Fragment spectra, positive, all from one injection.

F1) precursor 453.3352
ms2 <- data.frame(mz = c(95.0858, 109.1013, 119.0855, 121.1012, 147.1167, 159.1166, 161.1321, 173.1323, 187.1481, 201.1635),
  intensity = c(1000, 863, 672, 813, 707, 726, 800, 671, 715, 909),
  ann = c("C7H11+", "C8H13+", "C9H11+", "C9H13+", "C11H15+", "C12H15+", "C12H17+", "C13H17+", "C14H19+", "C15H21+"))
-> Composition C30H45O3+; not identified further. Estimated probability 1.00. RT = 785 s

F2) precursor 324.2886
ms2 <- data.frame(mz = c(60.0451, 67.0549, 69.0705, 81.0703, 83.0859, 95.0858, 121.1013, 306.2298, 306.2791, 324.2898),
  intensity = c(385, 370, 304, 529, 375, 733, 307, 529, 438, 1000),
  ann = c("C2H6NO+", "C5H7+", "C5H9+", "C6H9+", "C6H11+", "C7H11+", "C9H13+", NA, "C20H36NO+ (loss of H2O)", "C20H38NO2+ (precursor)"))
-> Composition C20H38NO2+; not identified further. Estimated probability 1.00. RT = 786 s

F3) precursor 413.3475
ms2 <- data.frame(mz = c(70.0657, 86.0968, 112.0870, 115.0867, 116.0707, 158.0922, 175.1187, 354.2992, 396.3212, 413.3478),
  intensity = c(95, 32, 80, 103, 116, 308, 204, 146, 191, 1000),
  ann = c("C4H8N+", NA, "C5H10N3+", "C5H11N2O+", "C5H10NO2+", "C6H12N3O2+", "C6H15N4O2+", NA, "C22H42N3O3+ (loss of NH3)", "C22H45N4O3+ (precursor)"))
-> Putatively C16:0 N-Acyl Arginine (C22H44N4O3, [M+H]+): CCCCCCCCCCCCCCCC(=O)NC(CCCN=C(N)N)C(=O)O The spectrum does not place double bonds or branches. RT = 786 s

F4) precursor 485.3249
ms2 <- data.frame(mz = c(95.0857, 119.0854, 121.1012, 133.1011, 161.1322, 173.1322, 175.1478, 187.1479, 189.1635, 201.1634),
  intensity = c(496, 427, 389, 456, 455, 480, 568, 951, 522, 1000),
  ann = c("C7H11+", "C9H11+", "C9H13+", "C10H13+", "C12H17+", "C13H17+", "C13H19+", "C14H19+", "C14H21+", "C15H21+"))
-> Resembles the [M+H-H2O]+ spectrum of Asiatic Acid (CC1CCC2(C(=O)O)CCC3(C)C(=CCC4C5(C)CC(O)C(O)C(C)(CO)C5CCC43C)C2C1C, m/z 471.3469); the precursor differs by +O -H2. Ion formula C30H45O5+. Probably CH2 oxidized to a carbonyl; the site is not known. The link is tentative. RT = 787 s

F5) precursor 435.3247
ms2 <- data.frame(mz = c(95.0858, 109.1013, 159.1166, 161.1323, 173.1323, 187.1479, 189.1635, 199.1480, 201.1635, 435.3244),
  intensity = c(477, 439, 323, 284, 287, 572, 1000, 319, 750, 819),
  ann = c("C7H11+", "C8H13+", "C12H15+", "C12H17+", "C13H17+", "C14H19+", "C14H21+", "C15H19+", "C15H21+", "C30H43O2+ (precursor)"))
-> Composition C30H43O2+; not identified further. Estimated probability 1.00. RT = 788 s

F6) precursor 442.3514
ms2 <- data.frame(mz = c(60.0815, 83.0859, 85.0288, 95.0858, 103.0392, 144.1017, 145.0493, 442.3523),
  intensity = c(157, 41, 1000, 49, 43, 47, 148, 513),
  ann = c("C3H10N+", "C6H11+", "C4H5O2+", "C7H11+", "C4H7O3+", "C7H14NO2+", "C6H9O4+", "C25H48NO5+ (precursor)"))
-> [M+H]+ of CAR 18:1;O, C25H47NO5 (rule-based lipid annotation). Only the carbons, unsaturation and extra oxygens of the chain are known. RT = 789 s

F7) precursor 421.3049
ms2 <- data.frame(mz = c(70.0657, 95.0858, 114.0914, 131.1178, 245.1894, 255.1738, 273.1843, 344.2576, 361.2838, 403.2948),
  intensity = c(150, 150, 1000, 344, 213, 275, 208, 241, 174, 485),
  ann = c("C4H8N+", "C7H11+", "C6H12NO+", "C6H15N2O+", "C17H25O+", NA, "C18H25O2+", "C22H34NO2+ (loss of C2H7NO2)", "C22H37N2O2+ (loss of C2H4O2)", "C24H39N2O3+ (loss of H2O)"))
-> Best ion formula, uncertain: C24H41N2O4+. Estimated probability 0.89. RT = 789 s

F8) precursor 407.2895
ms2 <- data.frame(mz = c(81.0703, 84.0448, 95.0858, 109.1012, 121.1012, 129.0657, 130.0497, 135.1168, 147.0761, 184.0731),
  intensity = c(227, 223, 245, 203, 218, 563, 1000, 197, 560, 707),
  ann = c("C6H9+", "C4H6NO+", "C7H11+", "C8H13+", "C9H13+", "C5H9N2O2+", "C5H8NO3+", "C10H15+", "C5H11N2O3+", NA))
-> C23H38N2O4, [M+H]+: FA 18:3 amide of glutamine or an isomer (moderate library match). RT = 790 s

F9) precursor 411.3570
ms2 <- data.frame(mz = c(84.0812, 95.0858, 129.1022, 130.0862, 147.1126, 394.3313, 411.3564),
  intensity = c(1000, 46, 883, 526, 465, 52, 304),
  ann = c("C5H10N+", "C7H11+", "C6H13N2O+", "C6H12NO2+", "C6H15N2O2+", "C24H44NO3+ (loss of NH3)", "C24H47N2O3+ (precursor)"))
-> C24H47N2O3+; most likely C24H46N2O3 as [M+H]+. No structure assigned. Estimated probability 0.99. RT = 791 s

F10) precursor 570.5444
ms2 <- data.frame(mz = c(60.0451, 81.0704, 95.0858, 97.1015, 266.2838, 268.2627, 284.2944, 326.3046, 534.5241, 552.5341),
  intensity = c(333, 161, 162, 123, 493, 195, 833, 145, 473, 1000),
  ann = c("C2H6NO+", "C6H9+", "C7H11+", "C7H13+", "C18H36N+", "C17H34NO+", "C18H38NO+", "C20H40NO2+", "C35H68NO2+ (loss of 2 H2O)", "C35H70NO3+ (loss of H2O)"))
-> C35H72NO4+; most likely C35H71NO4 as [M+H]+. No structure assigned. Estimated probability 0.98. RT = 791 s

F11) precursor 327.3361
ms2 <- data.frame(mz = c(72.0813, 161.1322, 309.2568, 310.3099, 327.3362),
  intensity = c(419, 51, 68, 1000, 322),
  ann = c("C4H10N+", NA, NA, "C20H40NO+ (loss of NH3)", "C20H43N2O+ (precursor)"))
-> palmitoylputrescine, C20H42N2O, [M+H]+, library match (level 2). SMILES C(CCC)CCCCCCCCCCCC(=O)NCCCCN Chain isomers are possible. RT = 792 s

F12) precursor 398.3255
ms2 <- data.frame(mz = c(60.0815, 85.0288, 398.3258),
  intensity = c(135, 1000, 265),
  ann = c("C3H10N+", "C4H5O2+", "C23H44NO4+ (precursor)"))
-> acylcarnitine; CAR 16:1; C23H43NO4; [M+H]+. Double-bond position and branching are not determined. RT = 792 s

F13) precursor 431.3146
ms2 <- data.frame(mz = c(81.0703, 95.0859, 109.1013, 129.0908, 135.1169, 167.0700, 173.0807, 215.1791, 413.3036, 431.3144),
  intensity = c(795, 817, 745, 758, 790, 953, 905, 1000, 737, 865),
  ann = c("C6H9+", "C7H11+", "C8H13+", "C7H13O2+", "C10H15+", "C9H11O3+", "C8H13O4+", "C16H23+", NA, "C27H43O4+ (precursor)"))
-> Composition C27H43O4+; not identified further. Class: Steroids and steroid derivatives. Estimated probability 0.93. RT = 792 s

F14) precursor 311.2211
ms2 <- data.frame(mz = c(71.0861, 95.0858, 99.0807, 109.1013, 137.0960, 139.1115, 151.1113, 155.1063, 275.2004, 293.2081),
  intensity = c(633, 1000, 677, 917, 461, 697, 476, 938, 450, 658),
  ann = c("C5H11+", "C7H11+", "C6H11O+", "C8H13+", "C9H13O+", "C9H15O+", "C10H15O+", NA, NA, NA))
-> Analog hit: FA 18:3;O | [M+H]+ | delta +15.9949 | +O. That gives C18H30O4 ([M+H]+). Treat the relationship as a lead only. RT = 793 s

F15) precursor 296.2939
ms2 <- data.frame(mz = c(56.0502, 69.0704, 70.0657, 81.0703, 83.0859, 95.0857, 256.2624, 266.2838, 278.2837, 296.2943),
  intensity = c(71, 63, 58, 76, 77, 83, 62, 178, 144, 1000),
  ann = c("C3H6N+", "C5H9+", "C4H8N+", "C6H9+", "C6H11+", "C7H11+", NA, "C18H36N+ (loss of CH2O)", "C19H36N+ (loss of H2O)", "C19H38NO+ (precursor)"))
-> Composition C19H38NO+; not identified further. Estimated probability 1.00. RT = 794 s

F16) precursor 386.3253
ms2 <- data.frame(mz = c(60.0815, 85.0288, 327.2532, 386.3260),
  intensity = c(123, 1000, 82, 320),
  ann = c("C3H10N+", "C4H5O2+", "C19H35O4+ (loss of C3H9N)", "C22H44NO4+ (precursor)"))
-> Lipid: CAR 15:0 (C22H43NO4, [M+H]+). RT = 794 s

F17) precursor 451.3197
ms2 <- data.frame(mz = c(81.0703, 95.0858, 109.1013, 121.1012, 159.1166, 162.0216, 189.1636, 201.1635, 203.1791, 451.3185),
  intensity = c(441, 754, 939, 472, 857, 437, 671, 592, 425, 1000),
  ann = c("C6H9+", "C7H11+", "C8H13+", "C9H13+", "C12H15+", NA, "C14H21+", "C15H21+", "C15H23+", "C30H43O3+ (precursor)"))
-> Composition C30H43O3+; not identified further. Estimated probability 1.00. RT = 794 s

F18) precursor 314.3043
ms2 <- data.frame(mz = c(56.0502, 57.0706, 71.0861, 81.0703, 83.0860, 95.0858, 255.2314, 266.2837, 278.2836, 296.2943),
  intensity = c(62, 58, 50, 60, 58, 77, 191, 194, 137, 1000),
  ann = c("C3H6N+", "C4H9+", "C5H11+", "C6H9+", "C6H11+", "C7H11+", NA, "C18H36N+ (loss of CH4O2)", "C19H36N+ (loss of 2 H2O)", "C19H38NO+ (loss of H2O)"))
-> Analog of SPB 17:1;O2; mass difference +28.0313, +C2H4. Formula C19H39NO2, [M+H]+. The link is tentative. RT = 795 s

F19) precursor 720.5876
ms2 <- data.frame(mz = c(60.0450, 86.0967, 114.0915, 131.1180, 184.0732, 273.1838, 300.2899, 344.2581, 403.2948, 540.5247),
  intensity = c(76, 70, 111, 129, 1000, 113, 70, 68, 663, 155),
  ann = c("C2H6NO+", "C5H12N+", "C6H12NO+", NA, "C5H15NO4P+", NA, "C18H38NO2+", "C22H34NO2+", NA, NA))
-> ether phosphatidylcholine; PC O-32:0; C40H82NO7P; [M+H]+. RT = 796 s

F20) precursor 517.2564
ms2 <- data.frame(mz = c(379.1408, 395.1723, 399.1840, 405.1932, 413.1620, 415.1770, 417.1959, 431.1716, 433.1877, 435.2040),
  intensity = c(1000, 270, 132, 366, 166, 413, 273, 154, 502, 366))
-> Not annotated. RT = 797 s

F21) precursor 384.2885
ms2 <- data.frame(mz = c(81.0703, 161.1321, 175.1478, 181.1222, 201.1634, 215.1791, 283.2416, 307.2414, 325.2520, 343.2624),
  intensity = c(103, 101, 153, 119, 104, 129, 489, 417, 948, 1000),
  ann = c("C6H9+", "C12H17+", "C13H19+", "C11H17O2+", "C15H21+", "C16H23+", "C21H31+", "C23H31+ (loss of C2H7NO2)", "C23H33O+ (loss of C2H5NO)", "C23H35O2+ (loss of C2H3N)"))
-> Composition C25H38NO2+; not identified further. Class: Steroids and steroid derivatives. Estimated probability 0.97. RT = 798 s

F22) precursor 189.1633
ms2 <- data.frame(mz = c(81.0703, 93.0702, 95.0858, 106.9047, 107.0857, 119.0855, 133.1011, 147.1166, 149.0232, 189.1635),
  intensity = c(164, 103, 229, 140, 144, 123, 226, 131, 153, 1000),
  ann = c("C6H9+", "C7H9+ (loss of C7H12)", "C7H11+ (loss of C7H10)", NA, "C8H11+ (loss of C6H10)", "C9H11+ (loss of C5H10)", "C10H13+ (loss of C4H8)", "C11H15+ (loss of C3H6)", NA, "C14H21+ (precursor)"))
-> Composition C14H21+; not identified further. Estimated probability 1.00. RT = 798 s

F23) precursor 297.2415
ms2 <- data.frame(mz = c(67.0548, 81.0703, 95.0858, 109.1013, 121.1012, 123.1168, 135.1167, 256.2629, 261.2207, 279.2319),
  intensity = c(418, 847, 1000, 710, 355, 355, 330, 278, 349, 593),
  ann = c("C5H7+", "C6H9+", "C7H11+", "C8H13+", "C9H13+", "C9H15+", "C10H15+", NA, "C18H29O+ (loss of 2 H2O)", "C18H31O2+ (loss of H2O)"))
-> Composition C18H33O3+; not identified further. Estimated probability 1.00. RT = 798 s

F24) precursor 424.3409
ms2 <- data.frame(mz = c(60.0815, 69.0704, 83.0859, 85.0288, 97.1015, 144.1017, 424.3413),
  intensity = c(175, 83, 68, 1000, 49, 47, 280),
  ann = c("C3H10N+", "C5H9+", "C6H11+", "C4H5O2+", "C7H13+", "C7H14NO2+", "C25H46NO4+ (precursor)"))
-> Composition C25H46NO4+; not identified further. Class: Fatty Acyls. Estimated probability 1.00. RT = 799 s

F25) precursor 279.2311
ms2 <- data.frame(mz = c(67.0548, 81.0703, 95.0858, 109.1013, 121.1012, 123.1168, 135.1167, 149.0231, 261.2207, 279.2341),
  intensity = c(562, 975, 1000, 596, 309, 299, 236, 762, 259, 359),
  ann = c("C5H7+", "C6H9+", "C7H11+", "C8H13+", "C9H13+", "C9H15+", "C10H15+", NA, "C18H29O+ (loss of H2O)", "C18H31O2+ (precursor)"))
-> Composition C18H31O2+; not identified further. Estimated probability 1.00. Possibly an in-source product of F23. RT = 799 s

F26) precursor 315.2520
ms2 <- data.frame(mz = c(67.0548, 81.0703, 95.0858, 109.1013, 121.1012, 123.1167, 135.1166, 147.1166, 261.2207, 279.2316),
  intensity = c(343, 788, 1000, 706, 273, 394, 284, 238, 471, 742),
  ann = c("C5H7+", "C6H9+", "C7H11+", "C8H13+", "C9H13+", "C9H15+", "C10H15+", "C11H15+", "C18H29O+ (loss of 3 H2O)", "C18H31O2+ (loss of 2 H2O)"))
-> C18H35O4+; most likely C18H34O4 as [M+H]+. No structure assigned. Estimated probability 0.81. RT = 799 s.
Chance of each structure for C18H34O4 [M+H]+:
  10% 18-hydroxy-(9,10)-epoxy-octadecanoate, O=C(O)CCCCCCCC1OC1CCCCCCCCO
  90% other

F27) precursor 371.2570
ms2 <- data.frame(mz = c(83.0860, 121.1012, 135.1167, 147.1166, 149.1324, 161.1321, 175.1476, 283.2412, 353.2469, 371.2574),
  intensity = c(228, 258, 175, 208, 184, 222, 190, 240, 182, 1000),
  ann = c(NA, "C9H13+", "C10H15+", "C11H15+", "C11H17+", "C12H17+", "C13H19+", "C21H31+ (loss of C3H4O3)", "C24H33O2+ (loss of H2O)", "C24H35O3+ (precursor)"))
-> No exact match. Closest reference: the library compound, CC(CC(=O)O)C1CCC2C3CC(O)C4CC(O)CCC4(C)C3CCC12C ([M+H-2H2O]+ 343.2632), shifted by +27.9949 (+CO). Ion formula C24H35O3+. The link is tentative. RT = 800 s

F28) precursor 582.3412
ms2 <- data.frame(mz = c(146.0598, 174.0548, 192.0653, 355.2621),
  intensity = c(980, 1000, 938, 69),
  ann = c("C9H8NO+", "C10H8NO2+", "C10H10NO3+", "C24H35O2+"))
-> C34H48NO7+; most likely C34H47NO7 as [M+H]+. No structure assigned. Class: Steroids and steroid derivatives. Estimated probability 0.96. RT = 800 s.
Chance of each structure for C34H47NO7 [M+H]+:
  17% CC(CCC(=O)O)C1CCC2C3C(O)CC4CC(OC(=O)CC5C(=O)Nc6ccccc65)CCC4(C)C3CC(O)C12C (in silico)
  83% other

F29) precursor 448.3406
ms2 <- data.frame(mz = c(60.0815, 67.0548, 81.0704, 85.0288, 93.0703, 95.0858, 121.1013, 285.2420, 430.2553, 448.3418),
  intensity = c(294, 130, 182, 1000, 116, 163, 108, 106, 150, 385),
  ann = c("C3H10N+", "C5H7+", "C6H9+", "C4H5O2+", "C7H9+", "C7H11+", "C9H13+", NA, NA, "C27H46NO4+ (precursor)"))
-> Lipid CAR 20:4 (C27H45NO4, [M+H]+), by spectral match. The chain is known only by its carbons and double bonds. RT = 800 s

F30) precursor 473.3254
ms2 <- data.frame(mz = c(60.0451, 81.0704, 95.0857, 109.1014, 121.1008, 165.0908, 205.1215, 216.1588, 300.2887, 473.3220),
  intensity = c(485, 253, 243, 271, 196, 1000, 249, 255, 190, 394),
  ann = c(NA, "C6H9+", "C7H11+", "C8H13+", "C9H13+", "C10H13O2+", "C13H17O2+", NA, NA, "C29H45O5+ (precursor)"))
-> Composition C29H45O5+; not identified further. Class: Prenol lipids. Estimated probability 1.00. RT = 801 s.
Chance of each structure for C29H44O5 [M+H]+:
  5% COc1cc(C)c(OC)c(CC=C(C)CC(O)C=C(C)CCCC(C)C(=O)CC2OC2(C)C)c1
  4% COc1cc(C)c(OC)c(CC=C(C)CC(=O)C=C(C)CCCC(C)C(=O)CCC(C)(C)O)c1
  4% COc1cc(C)c(OC)c(CC=C(C)CC(O)C=C(C)CCC=C(C)C2CC(O)C(C)(C)O2)c1
  3% COc1cc(C)c(OC)c(CC=C(C)CC(=O)CC2(C)CCCC2(C)C(=O)CCC(C)(C)O)c1
  3% COc1cc(C)c(OC)c(CC=C(C)CC(=O)C=C(C)CCC=C(C)CCC(O)C(C)(C)O)c1
  81% other

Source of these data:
Organism or sample type: Mus musculus
Treatment: high-fat diet
Data set: The effect of Hyperoside in High-fat Fed mus on Metabolism
Keywords: hyperin, intestinal flora, transcriptomics, metabolomics
